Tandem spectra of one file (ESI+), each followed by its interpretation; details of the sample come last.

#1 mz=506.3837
ABUNDANT (50-100%): 470.3630 [C30H48NO3+ loss of 2 H2O], 132.1019 [C6H14NO2+], 86.0965 [C5H12N+]
LESS ABUNDANT (10-50%): 471.3640, 339.2682, 321.2576, 215.1800 [C16H23+], 161.1326 [C12H17+], 135.1166 [C10H15+]
LOW ABUNDANCE (0-10%): 147.1166 [C11H15+]
What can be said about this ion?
Likely formula C30H51NO5 ([M+H]+, ion C30H52NO5+). (p = 0.99). RT = 6.0 min.
Candidates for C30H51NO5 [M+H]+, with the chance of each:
  leucinodeoxycholic acid, CC(C)CC(NC(=O)CCC(C)C1CCC2C3CCC4CC(O)CCC4(C)C3CC(O)C12C)C(=O)O: 49%
  Ile-DCA, CCC(C)C(NC(=O)CCC(C)C1CCC2C3CCC4CC(O)CCC4(C)C3CC(O)C12C)C(=O)O: 11%
  Leucine conjugated chenodeoxycholic acid, CC(C)CC(NC(=O)CCC(C)C1CCC2C3C(O)CC4CC(O)CCC4(C)C3CCC12C)C(=O)O: 3%
  none of these: 37%

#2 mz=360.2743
ABUNDANT (50-100%): 293.2104 [C18H29O3+ loss of CH9NO2], 173.1171 [C9H17O3+ loss of C10H21NO2], 133.1011 [C10H13+], 109.1012 [C8H13+], 95.0854 [C7H11+], 83.0855 [C6H11+]
LESS ABUNDANT (10-50%): 179.1062 [C11H15O2+ loss of C8H23NO3], 151.1116 [C10H15O+], 145.1226 [C8H17O2+], 115.1118 [C7H15O+]
Best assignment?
Likely formula C19H34O5 ([M+NH4]+, ion C19H38NO5+). (p = 0.93). RT = 6.0 min

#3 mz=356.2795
ABUNDANT (50-100%): 356.2797 [C20H38NO4+ (precursor)], 296.2581 [C18H34NO2+ loss of C2H4O2], 142.1591 [C9H20N+]
LESS ABUNDANT (10-50%): 184.1691 [C11H22NO+ loss of C9H16O3], 121.1009 [C9H13+], 107.0854 [C8H11+], 95.0853 [C7H11+], 93.0696 [C7H9+], 90.9768, 81.0700 [C6H9+]
What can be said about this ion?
Likely formula C20H37NO4 ([M+H]+, ion C20H38NO4+). (p = 0.72). RT = 6.0 min

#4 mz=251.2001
ABUNDANT (50-100%): 125.0960 [C8H13O+ loss of C8H14O], 95.0855 [C7H11+ loss of C9H16O2], 81.0701 [C6H9+ loss of C10H18O2]
LESS ABUNDANT (10-50%): 251.2023 [C16H27O2+ (precursor)], 155.1066 [C9H15O2+ loss of C7H12], 121.1011 [C9H13+ loss of C7H14O2], 109.1012 [C8H13+ loss of C8H14O2], 93.0700 [C7H9+ loss of C9H18O2], 67.0546 [C5H7+ loss of C11H20O2], 55.0184 [C3H3O+ loss of C13H24O]
What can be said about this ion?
Composition C16H27O2+; not identified further. (p = 1.00). RT = 6.1 min

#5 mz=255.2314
ABUNDANT (50-100%): 219.2104 [C16H27+ loss of 2 H2O], 135.1168 [C10H15+ loss of C6H16O2], 121.1012 [C9H13+ loss of C7H18O2], 97.1012 [C7H13+ loss of C9H18O2], 95.0854 [C7H11+ loss of C9H20O2], 83.0856 [C6H11+ loss of C10H20O2], 81.0699 [C6H9+ loss of C10H22O2], 71.0858 [C5H11+ loss of C11H20O2], 69.0701 [C5H9+ loss of C11H22O2], 57.0703 [C4H9+ loss of C12H22O2]
Annotation?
Composition C16H31O2+; not identified further. (p = 1.00). RT = 6.1 min

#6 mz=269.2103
ABUNDANT (50-100%): 223.2057 [C15H27O+ loss of CH2O2]
LESS ABUNDANT (10-50%): 155.1427 [C10H19O+ loss of C6H10O2], 135.1170 [C10H15+ loss of C6H14O3], 121.1010 [C9H13+ loss of C7H16O3], 109.1012 [C8H13+ loss of C8H16O3], 98.9842, 95.0855 [C7H11+ loss of C9H18O3], 93.0699 [C7H9+ loss of C9H20O3], 81.0699 [C6H9+ loss of C10H20O3], 57.0703 [C4H9+]
What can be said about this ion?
Composition C16H29O3+; not identified further. (p = 0.98). RT = 6.2 min

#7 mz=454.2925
ABUNDANT (50-100%): 313.2731 [C19H37O3+ loss of C2H8NO4P]
LESS ABUNDANT (10-50%): 314.2762, 62.0604 [C2H8NO+]
LOW ABUNDANCE (0-10%): 282.2794, 155.0105 [C3H8O5P+], 95.0855 [C7H11+], 85.1013 [C6H13+], 81.0700, 71.0857, 57.0703 [C4H9+]
Identity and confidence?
[M+H]+ of LPE 16:0, C21H44NO7P (rule-based lipid annotation). Branching and the place of the chain on the backbone are not determined. RT = 6.2 min

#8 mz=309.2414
ABUNDANT (50-100%): 123.0804 [C8H11O+ loss of C11H22O2]
LESS ABUNDANT (10-50%): 291.1950, 125.0960 [C8H13O+ loss of C11H20O2], 99.0805 [C6H11O+], 89.0596, 67.0545 [C5H7+]
LOW ABUNDANCE (0-10%): 277.2151 [C18H29O2+ loss of CH4O], 165.0913 [C10H13O2+ loss of C9H20O], 95.0854 [C7H11+], 93.0696 [C7H9+]
Annotation?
Composition C19H33O3+; not identified further. (p = 0.97). RT = 6.2 min

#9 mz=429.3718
ABUNDANT (50-100%): 189.1272 [C13H17O+], 149.0961 [C10H13O+]
LESS ABUNDANT (10-50%): 175.1122 [C12H15O+]
LOW ABUNDANCE (0-10%): 411.3625, 203.1430 [C14H19O+], 150.0992, 95.0854, 83.0856, 81.0701, 69.0702 [C5H9+]
What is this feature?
Composition C29H49O2+; not identified further. Class: Prenol lipids. (p = 1.00). RT = 6.2 min

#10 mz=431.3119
ABUNDANT (50-100%): 145.0608 [C5H9N2O3+], 133.0648 [C9H9O+], 106.0498 [C3H8NO3+]
LESS ABUNDANT (10-50%): 413.3018 [C22H41N2O5+ loss of H2O], 326.2689 [C19H36NO3+ loss of C3H7NO3], 298.2737 [C18H36NO2+ loss of C4H7NO4], 280.2624 [C18H34NO+ loss of C4H9NO5], 251.1264, 134.0679
LOW ABUNDANCE (0-10%): 395.2875
Which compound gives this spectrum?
Likely formula C22H42N2O6 ([M+H]+, ion C22H43N2O6+). (p = 0.96). RT = 6.3 min.
Candidates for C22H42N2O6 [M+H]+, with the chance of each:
  N-3-hydroxy-13-methyl-hexadecanoyl glycyl-serine, CC(C)CCCCCCCCCCCC(O)CC(=O)NCC(=O)NC(CO)C(=O)O: 19%
  CCCCCCCCCCCCCCC(O)CC(=O)NCC(=O)NC(CO)C(=O)O (in silico): 7%
  CCCC(C)CCCCCCCCCC(O)CC(=O)NCC(=O)NC(CO)C(=O)O: 3%
  none of these: 71%

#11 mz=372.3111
ABUNDANT (50-100%): 283.2624 [C18H35O2+ loss of C3H7NO2], 111.1168 [C8H15+], 97.1013 [C7H13+], 90.9767, 83.0857 [C6H11+], 81.0700 [C6H9+], 71.0859 [C5H11+], 69.0702 [C5H9+], 57.0703 [C4H9+]
LESS ABUNDANT (10-50%): 109.1012 [C8H13+]
Best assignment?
Composition C21H42NO4+; not identified further. (p = 0.96). RT = 6.6 min

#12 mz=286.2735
ABUNDANT (50-100%): 62.0605 [C2H8NO+]
LESS ABUNDANT (10-50%): 286.2741 [C17H36NO2+ (precursor)], 240.9096
LOW ABUNDANCE (0-10%): 269.2473 [C17H33O2+ loss of NH3], 222.8995, 95.0855 [C7H11+ loss of C10H25NO2], 81.0700 [C6H9+], 69.0701, 58.0655 [C3H8N+], 57.0703 [C4H9+]
Best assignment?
Lipid: NAE 15:0 (C17H35NO2, [M+H]+). The spectrum gives chain length, not branching or attachment site. RT = 6.7 min

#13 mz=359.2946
ABUNDANT (50-100%): 359.2947 [C24H39O2+ (precursor)], 191.1069 [C12H15O2+ loss of C12H24], 149.1326 [C11H17+], 135.1168 [C10H15+], 121.1013 [C9H13+], 109.1012 [C8H13+], 95.0856 [C7H11+], 81.0701 [C6H9+]
LESS ABUNDANT (10-50%): 163.1483 [C12H19+ loss of C12H20O2], 107.0855 [C8H11+]
Identity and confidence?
Composition C24H39O2+; not identified further. (p = 1.00). RT = 6.7 min

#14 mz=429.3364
ABUNDANT (50-100%): 191.1069 [C12H15O2+], 177.0910 [C11H13O2+], 151.0754 [C9H11O2+], 149.0962 [C10H13O+]
LESS ABUNDANT (10-50%): 205.1227 [C13H17O2+], 109.1012 [C8H13+], 95.0855 [C7H11+], 81.0698 [C6H9+]
LOW ABUNDANCE (0-10%): 311.2939 [C20H39O2+ loss of C8H6O], 69.0702 [C5H9+]
What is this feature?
Composition C28H45O3+; not identified further. (p = 0.99). RT = 6.7 min

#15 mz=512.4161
ABUNDANT (50-100%): 133.0857 [C6H13O3+], 89.0597 [C4H9O2+]
LESS ABUNDANT (10-50%): 327.1999 [C14H31O8+ loss of C12H27N], 177.1120 [C8H17O4+]
LOW ABUNDANCE (0-10%): 460.0209, 395.8898, 80.9484
Best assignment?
Likely formula C26H54O8 ([M+NH4]+, ion C26H58NO8+). (p = 0.96). RT = 6.9 min.
Candidates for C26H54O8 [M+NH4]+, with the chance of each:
  Dodecylheptaglycol, CCCCCCCCCCCCOCCOCCOCCOCCOCCOCCOCCO: 30%
  CCCCCCCCCCC(C)OCCOCCOCCOCCOCCOCCOCCO (in silico): 5%
  none of these: 65%

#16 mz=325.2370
ABUNDANT (50-100%): 293.2107 [C18H29O3+ loss of CH4O]
LESS ABUNDANT (10-50%): 294.2131, 71.0859 [C5H11+]
LOW ABUNDANCE (0-10%): 307.2261 [C19H31O3+ loss of H2O], 275.2002 [C18H27O2+ loss of CH6O2], 125.0964 [C8H13O+], 99.0805 [C6H11O+], 97.1012, 95.0857, 69.0702
Identity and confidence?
Composition C19H33O4+; not identified further. (p = 1.00). RT = 6.9 min

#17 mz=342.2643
ABUNDANT (50-100%): 125.0961 [C8H13O+]
LESS ABUNDANT (10-50%): 307.2268 [C19H31O3+ loss of H2O + NH3], 275.2005 [C18H27O2+ loss of CH9NO2], 151.1117 [C10H15O+ loss of C9H21NO3], 109.1012 [C8H13+], 99.0804 [C6H11O+], 95.0855 [C7H11+], 71.0859 [C5H11+], 55.0548 [C4H7+], 55.0183 [C3H3O+]
What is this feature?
Likely formula C19H32O4 ([M+NH4]+, ion C19H36NO4+). (p = 0.95). RT = 7.1 min.
Candidates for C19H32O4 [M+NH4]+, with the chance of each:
  methyl 9-oxo-11-(3-pentyloxiran-2-ylidene)undecanoate, CCCCCC1OC1=CCC(=O)CCCCCCCC(=O)OC: 6%
  none of these: 94%

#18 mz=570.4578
ABUNDANT (50-100%): 133.0860 [C6H13O3+], 89.0597 [C4H9O2+]
LESS ABUNDANT (10-50%): 371.2274 [C16H35O9+ loss of C13H29N], 177.1122 [C8H17O4+]
LOW ABUNDANCE (0-10%): 386.2409, 90.9769, 87.0443, 85.1012, 71.0859 [C5H11+], 57.0705 [C4H9+]
Which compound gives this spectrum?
Likely formula C29H60O9 ([M+NH4]+, ion C29H64NO9+). Class: Organooxygen compounds. (p = 0.94). RT = 7.2 min.
Candidates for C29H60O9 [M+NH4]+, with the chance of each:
  CCCCCCCCCCCC(C)OCCOCCOCCOCCOCCOCCOCCOCCO: 26%
  CCCCCCCCCCCCCOCCOCCOCCOCCOCCOCCOCCOCCO: 14%
  CCCCCCCCCCC(CC)OCCOCCOCCOCCOCCOCCOCCOCCO (in silico): 4%
  CCCCCCC(CCCCCC)OCCOCCOCCOCCOCCOCCOCCOCCO (in silico): 3%
  none of these: 53%

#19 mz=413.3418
ABUNDANT (50-100%): 205.1224 [C13H17O2+], 165.0910 [C10H13O2+], 151.0753 [C9H11O2+]
LESS ABUNDANT (10-50%): 413.3397 [C28H45O2+ (precursor)], 219.1381 [C14H19O2+ loss of C14H26], 191.1064 [C12H15O2+], 179.1062 [C11H15O2+], 177.0916 [C11H13O2+], 69.0701 [C5H9+]
LOW ABUNDANCE (0-10%): 90.9764
Which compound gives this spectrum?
Composition C28H45O2+; not identified further. (p = 0.99). RT = 7.7 min

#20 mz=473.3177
ABUNDANT (50-100%): 361.1927 [C21H30O3P+ loss of C8H16]
LESS ABUNDANT (10-50%): 417.2555 [C25H38O3P+ loss of C4H8], 362.1966, 305.1293 [C17H22O3P+ loss of C12H24], 252.8759, 249.0668 [C13H14O3P+], 184.8889
LOW ABUNDANCE (0-10%): 90.9768, 64.9779, 57.0704 [C4H9+]
What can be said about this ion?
Likely formula C29H45O3P ([M+H]+, ion C29H46O3P+). Class: Benzene and substituted derivatives. (p = 0.90). RT = 8.9 min.
Candidates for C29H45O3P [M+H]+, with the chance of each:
  CC(C)(C)c1ccc(OP(C)(=O)Oc2ccc(C(C)(C)C)cc2C(C)(C)C)c(C(C)(C)C)c1: 25%
  bis(2,4-ditert-butylphenyl) methyl phosphite, COP(Oc1ccc(C(C)(C)C)cc1C(C)(C)C)Oc1ccc(C(C)(C)C)cc1C(C)(C)C: 14%
  Cc1cc(C(C)(C)C)c(OP(O)Oc2ccc(C(C)(C)C)cc2C(C)(C)C)c(C(C)(C)C)c1: 11%
  none of these: 50%

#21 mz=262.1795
ABUNDANT (50-100%): 262.1800 [C16H24NO2+ (precursor)]
LESS ABUNDANT (10-50%): 58.0656 [C3H8N+]
LOW ABUNDANCE (0-10%): 245.1536 [C16H21O2+ loss of NH3], 189.0903 [C12H13O2+ loss of C4H11N], 165.8431, 159.9740, 90.9772, 87.0440 [C4H7O2+ loss of C12H17N], 80.9478, 57.0704 [C4H9+]
Best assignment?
Composition C16H24NO2+; not identified further. (p = 0.99). RT = 9.5 min

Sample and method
Organism or sample type: Mus musculus
MS platform: Q Exactive
Preparation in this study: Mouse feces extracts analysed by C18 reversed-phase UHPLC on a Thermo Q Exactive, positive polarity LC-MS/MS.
Genotype: wild type
Medium: high-fat diet
Material: feces
Study: SEED - Fpr1
